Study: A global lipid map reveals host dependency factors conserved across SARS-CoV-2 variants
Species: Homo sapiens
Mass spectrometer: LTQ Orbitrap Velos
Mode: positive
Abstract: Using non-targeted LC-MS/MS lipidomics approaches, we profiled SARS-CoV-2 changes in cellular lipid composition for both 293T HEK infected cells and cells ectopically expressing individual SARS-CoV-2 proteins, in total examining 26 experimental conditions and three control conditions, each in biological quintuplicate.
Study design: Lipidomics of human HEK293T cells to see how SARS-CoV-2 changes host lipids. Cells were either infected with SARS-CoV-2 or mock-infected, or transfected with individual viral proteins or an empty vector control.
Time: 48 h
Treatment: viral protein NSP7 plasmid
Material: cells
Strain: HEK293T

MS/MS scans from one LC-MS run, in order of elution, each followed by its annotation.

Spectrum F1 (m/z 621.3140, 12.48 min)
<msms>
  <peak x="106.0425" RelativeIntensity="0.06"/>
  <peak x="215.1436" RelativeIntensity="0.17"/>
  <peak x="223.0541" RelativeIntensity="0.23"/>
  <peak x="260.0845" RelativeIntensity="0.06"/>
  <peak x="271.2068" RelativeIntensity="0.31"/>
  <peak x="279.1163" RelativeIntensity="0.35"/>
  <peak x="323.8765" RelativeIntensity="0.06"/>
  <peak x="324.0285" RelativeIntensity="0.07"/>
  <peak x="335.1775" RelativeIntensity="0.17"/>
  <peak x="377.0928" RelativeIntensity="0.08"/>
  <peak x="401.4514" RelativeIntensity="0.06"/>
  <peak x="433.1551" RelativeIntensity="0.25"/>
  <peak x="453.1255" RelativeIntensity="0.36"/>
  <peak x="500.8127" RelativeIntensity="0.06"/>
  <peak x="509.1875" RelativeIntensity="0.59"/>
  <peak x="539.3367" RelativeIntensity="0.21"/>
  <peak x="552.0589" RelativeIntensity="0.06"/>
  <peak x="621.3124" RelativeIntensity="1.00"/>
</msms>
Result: Fragment formulas: 509.1875 C25H35O7P2+, 453.1255 C21H27O7P2+. Ion C33H51O7P2+, likely [M+H]+ of C33H50O7P2; structure open. Confidence 0.91.
Structure candidates for C33H50O7P2 [M+H]+, most likely first: CC(C)(C)c1ccc(OP2OCC3(CO2)COP(=O)(Oc2ccc(C(C)(C)C)cc2C(C)(C)C)OC3)c(C(C)(C)C)c1 0.30; CC(C)(C)c1ccc(OP2(=O)OCC3(CO2)COP(=O)(c2ccc(C(C)(C)C)cc2C(C)(C)C)OC3)c(C(C)(C)C)c1 (in silico) 0.04; not listed 0.66

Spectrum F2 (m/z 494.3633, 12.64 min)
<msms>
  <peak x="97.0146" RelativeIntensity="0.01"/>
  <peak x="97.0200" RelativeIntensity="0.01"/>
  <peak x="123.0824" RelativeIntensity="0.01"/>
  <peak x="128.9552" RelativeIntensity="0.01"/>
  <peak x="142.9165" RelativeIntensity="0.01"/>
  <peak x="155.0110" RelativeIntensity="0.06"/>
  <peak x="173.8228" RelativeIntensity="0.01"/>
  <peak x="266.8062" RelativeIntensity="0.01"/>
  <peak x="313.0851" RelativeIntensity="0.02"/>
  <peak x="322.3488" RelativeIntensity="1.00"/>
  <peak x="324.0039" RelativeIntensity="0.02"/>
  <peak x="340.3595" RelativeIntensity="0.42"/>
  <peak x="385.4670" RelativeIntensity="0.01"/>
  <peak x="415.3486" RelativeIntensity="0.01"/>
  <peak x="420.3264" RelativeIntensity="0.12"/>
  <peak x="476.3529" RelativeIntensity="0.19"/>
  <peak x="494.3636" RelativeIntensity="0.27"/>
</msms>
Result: Main product ions: 476.3529 C25H51NO5P+, 420.3264 C22H47NO4P+, 340.3595 C22H46NO+, 322.3488 C22H44N+. Lipid LPE O-20:1 (C25H52NO6P, [M+H]+); chains and positions are not fixed. Confidence 0.91.

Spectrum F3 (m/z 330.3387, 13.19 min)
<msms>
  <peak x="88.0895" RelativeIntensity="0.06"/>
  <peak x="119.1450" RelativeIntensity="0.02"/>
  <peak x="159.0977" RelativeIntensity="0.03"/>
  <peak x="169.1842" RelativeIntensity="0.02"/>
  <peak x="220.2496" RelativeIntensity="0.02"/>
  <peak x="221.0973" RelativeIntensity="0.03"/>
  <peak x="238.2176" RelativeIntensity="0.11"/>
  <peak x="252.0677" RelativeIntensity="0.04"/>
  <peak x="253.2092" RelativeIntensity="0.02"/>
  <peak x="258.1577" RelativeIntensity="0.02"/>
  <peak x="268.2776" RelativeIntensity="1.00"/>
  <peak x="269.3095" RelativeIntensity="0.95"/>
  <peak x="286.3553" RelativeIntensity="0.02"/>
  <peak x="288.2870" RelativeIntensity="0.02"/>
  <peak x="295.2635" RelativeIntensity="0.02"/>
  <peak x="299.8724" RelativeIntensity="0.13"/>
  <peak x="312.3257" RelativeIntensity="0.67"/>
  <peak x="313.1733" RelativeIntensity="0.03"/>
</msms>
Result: Ion formula C20H44NO2+; adduct and structure open. Confidence 0.97.

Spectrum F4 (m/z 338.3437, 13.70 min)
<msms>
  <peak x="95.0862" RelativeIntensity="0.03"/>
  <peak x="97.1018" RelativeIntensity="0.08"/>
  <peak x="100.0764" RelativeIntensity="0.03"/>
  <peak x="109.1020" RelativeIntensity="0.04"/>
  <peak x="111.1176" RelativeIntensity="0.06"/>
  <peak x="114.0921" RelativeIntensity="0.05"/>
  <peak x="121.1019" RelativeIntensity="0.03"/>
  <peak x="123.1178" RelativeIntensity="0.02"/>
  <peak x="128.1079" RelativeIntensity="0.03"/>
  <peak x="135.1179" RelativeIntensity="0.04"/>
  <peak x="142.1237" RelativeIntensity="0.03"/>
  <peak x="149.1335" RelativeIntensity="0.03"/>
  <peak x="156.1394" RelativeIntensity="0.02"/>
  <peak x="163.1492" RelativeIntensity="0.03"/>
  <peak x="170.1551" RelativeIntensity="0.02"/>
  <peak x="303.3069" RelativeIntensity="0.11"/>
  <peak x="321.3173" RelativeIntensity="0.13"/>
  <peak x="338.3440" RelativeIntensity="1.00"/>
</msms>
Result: Peaks explained: 321.3173 C22H41O+, 303.3069 C22H39+, 111.1176 C8H15+, 97.1018 C7H13+. C22H43NO, seen as [M+H]+: FA 22:1 amide. Double-bond position and branching are not determined.

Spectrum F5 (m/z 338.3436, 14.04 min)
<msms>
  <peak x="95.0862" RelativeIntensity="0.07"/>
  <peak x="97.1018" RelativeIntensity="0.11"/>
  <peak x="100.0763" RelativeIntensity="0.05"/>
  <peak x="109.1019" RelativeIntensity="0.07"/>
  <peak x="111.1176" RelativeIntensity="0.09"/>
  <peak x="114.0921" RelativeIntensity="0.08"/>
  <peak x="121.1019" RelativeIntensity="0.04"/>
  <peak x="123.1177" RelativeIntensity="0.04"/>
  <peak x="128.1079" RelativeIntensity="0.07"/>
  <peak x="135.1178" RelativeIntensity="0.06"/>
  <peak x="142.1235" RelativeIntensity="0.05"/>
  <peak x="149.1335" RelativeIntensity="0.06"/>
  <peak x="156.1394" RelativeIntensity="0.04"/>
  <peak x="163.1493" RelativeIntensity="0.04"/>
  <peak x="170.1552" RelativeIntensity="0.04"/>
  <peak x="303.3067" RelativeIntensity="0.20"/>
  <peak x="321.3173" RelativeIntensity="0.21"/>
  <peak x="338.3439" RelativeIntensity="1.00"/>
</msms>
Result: The precursor loses H3N (ammonia) to 321.3173. Lipid FA 22:1 amide (C22H43NO, [M+H]+), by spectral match.

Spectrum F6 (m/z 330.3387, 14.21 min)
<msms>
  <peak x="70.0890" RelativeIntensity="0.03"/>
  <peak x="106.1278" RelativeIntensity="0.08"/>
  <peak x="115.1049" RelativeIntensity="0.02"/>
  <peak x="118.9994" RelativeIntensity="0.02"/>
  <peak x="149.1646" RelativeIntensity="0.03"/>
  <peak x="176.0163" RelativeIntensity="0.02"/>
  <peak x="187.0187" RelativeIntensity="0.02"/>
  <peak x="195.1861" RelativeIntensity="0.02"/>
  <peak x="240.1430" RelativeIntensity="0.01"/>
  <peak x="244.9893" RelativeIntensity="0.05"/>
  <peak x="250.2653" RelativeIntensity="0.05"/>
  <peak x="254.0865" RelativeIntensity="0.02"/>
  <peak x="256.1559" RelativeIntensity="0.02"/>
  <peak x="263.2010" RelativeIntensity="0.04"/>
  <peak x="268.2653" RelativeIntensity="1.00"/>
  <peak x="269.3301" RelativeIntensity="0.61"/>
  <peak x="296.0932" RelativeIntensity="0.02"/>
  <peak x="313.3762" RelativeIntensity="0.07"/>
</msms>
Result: Ion formula C20H44NO2+; adduct and structure open. Confidence 0.95.
Structure candidates for C20H40O2 [M+NH4]+, most likely first: eicosanoate, CCCCCCCCCCCCCCCCCCCC(=O)O 0.17; not listed 0.83

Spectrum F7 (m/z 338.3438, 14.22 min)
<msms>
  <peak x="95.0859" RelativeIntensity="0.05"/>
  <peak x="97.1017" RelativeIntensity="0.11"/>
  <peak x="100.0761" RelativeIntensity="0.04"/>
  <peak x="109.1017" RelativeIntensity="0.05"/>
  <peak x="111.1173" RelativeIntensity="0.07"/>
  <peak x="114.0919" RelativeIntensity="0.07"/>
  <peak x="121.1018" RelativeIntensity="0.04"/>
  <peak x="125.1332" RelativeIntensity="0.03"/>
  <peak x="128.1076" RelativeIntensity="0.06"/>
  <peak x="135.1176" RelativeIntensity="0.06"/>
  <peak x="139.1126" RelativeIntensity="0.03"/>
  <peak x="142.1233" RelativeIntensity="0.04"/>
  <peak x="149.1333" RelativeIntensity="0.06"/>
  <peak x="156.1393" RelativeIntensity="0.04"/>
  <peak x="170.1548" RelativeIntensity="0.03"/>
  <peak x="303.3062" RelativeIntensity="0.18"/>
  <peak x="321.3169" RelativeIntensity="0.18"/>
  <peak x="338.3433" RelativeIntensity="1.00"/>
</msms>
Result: Neutral losses: H3N (ammonia) to 321.3169. FA 22:1 amide, C22H43NO, [M+H]+ (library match).

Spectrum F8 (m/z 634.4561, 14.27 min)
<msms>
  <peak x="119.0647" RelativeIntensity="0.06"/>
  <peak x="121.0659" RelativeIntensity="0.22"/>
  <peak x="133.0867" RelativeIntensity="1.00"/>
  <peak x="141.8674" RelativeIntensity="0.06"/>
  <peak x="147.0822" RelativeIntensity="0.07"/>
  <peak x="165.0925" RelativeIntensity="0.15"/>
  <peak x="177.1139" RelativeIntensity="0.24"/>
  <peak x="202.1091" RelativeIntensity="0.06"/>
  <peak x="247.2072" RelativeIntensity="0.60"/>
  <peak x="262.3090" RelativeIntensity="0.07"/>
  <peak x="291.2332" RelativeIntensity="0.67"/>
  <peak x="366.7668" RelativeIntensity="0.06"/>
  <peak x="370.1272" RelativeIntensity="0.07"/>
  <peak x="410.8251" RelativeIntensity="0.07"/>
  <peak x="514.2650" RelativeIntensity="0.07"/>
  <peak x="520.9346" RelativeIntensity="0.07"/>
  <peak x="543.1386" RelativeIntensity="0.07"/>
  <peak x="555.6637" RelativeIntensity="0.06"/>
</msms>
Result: Main product ions: 291.2332 C19H31O2+, 247.2072 C17H27O+, 177.1139 C8H17O4+, 133.0867 C6H13O3+. [M+NH4]+ of C33H60O10: Nonoxynol-9, CCCCCCCCCc1ccc(OCCOCCOCCOCCOCCOCCOCCOCCOCCO)cc1, or an isomer much like it. Confidence 0.96.
Structure candidates for C33H60O10 [M+NH4]+, most likely first: Nonoxynol-9, CCCCCCCCCc1ccc(OCCOCCOCCOCCOCCOCCOCCOCCOCCO)cc1 0.32; CCC(C)CC(C)(CC)c1ccc(OCCOCCOCCOCCOCCOCCOCCOCCOCCO)cc1 0.06; CCC(C)CCC(CC)c1ccc(OCCOCCOCCOCCOCCOCCOCCOCCOCCO)cc1 0.05; CCCCCCC(C)(C)c1ccc(OCCOCCOCCOCCOCCOCCOCCOCCOCCO)cc1 0.04; not listed 0.53

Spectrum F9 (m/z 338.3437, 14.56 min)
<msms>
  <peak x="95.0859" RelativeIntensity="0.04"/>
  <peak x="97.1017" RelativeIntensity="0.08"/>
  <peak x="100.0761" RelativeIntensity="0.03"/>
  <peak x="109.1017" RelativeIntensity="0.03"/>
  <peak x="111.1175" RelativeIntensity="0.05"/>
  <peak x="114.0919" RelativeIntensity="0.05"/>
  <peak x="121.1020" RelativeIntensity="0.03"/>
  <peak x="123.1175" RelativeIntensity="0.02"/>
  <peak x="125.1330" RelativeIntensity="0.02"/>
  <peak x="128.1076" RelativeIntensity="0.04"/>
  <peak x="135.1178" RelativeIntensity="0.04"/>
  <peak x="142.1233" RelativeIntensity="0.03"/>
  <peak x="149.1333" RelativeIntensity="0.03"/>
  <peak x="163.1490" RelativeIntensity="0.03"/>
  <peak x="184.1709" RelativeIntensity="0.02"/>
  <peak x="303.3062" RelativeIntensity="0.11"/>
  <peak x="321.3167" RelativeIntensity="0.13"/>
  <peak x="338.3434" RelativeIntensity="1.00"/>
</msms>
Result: Fragments: 321.3167 C22H41O+, 303.3062 C22H39+, 97.1017 C7H13+. C22H43NO, seen as [M+H]+: FA 22:1 amide. The chain is known only by its carbons and double bonds.

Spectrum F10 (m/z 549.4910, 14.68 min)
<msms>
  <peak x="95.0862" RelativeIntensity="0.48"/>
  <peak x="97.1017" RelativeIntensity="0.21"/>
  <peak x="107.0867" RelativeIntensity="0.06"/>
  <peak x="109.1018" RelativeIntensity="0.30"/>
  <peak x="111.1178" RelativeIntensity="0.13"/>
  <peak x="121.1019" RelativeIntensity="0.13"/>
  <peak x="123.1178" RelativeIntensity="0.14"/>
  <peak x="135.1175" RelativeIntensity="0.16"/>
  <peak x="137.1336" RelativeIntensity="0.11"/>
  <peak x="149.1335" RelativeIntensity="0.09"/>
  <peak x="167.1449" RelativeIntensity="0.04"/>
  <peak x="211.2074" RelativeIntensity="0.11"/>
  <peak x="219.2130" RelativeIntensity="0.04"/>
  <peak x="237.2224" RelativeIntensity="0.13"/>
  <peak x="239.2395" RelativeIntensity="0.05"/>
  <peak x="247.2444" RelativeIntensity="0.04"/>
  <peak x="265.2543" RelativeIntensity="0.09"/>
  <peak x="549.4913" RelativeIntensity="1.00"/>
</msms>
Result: Fragment formulas: 135.1175 C10H15+, 109.1018 C8H13+, 97.1017 C7H13+, 95.0862 C7H11+. Ion C35H65O4+, likely [M+H-H2O]+ of C35H66O5; structure open. Confidence 0.91.

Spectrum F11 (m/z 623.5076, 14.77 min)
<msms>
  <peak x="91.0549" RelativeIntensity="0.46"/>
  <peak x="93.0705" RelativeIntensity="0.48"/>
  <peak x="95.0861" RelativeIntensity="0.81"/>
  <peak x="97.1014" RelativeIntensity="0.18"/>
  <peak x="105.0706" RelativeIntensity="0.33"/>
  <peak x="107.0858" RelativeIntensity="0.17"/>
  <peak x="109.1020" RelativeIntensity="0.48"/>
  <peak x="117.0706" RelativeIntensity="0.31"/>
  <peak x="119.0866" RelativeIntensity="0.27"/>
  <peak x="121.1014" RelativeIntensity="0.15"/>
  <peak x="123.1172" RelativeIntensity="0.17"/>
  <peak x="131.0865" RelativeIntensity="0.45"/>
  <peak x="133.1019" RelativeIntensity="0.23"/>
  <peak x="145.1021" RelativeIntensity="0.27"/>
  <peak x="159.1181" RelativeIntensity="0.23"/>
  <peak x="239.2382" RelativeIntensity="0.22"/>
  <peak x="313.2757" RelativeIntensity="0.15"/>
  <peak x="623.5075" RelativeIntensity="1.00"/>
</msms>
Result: Assigned ions: 109.1020 C8H13+, 95.0861 C7H11+. Ion formula C41H67O4+; adduct and structure open. Confidence 0.98.

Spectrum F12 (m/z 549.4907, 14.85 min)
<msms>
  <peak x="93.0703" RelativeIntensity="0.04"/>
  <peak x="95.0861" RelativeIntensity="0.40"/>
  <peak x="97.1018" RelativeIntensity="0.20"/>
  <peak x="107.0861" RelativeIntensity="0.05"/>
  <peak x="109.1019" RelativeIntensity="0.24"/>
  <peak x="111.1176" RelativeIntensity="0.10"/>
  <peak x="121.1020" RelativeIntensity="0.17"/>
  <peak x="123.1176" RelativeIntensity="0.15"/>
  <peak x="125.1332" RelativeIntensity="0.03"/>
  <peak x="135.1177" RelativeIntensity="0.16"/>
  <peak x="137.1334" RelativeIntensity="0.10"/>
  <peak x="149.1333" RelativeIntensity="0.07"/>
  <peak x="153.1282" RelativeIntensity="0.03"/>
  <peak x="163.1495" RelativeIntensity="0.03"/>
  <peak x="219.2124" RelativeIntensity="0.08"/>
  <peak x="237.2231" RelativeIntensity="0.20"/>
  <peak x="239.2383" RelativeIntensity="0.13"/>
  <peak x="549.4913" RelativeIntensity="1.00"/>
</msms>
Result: Ion formula C35H65O4+; adduct and structure open. Likely class: Glycerolipids. Confidence 0.99.
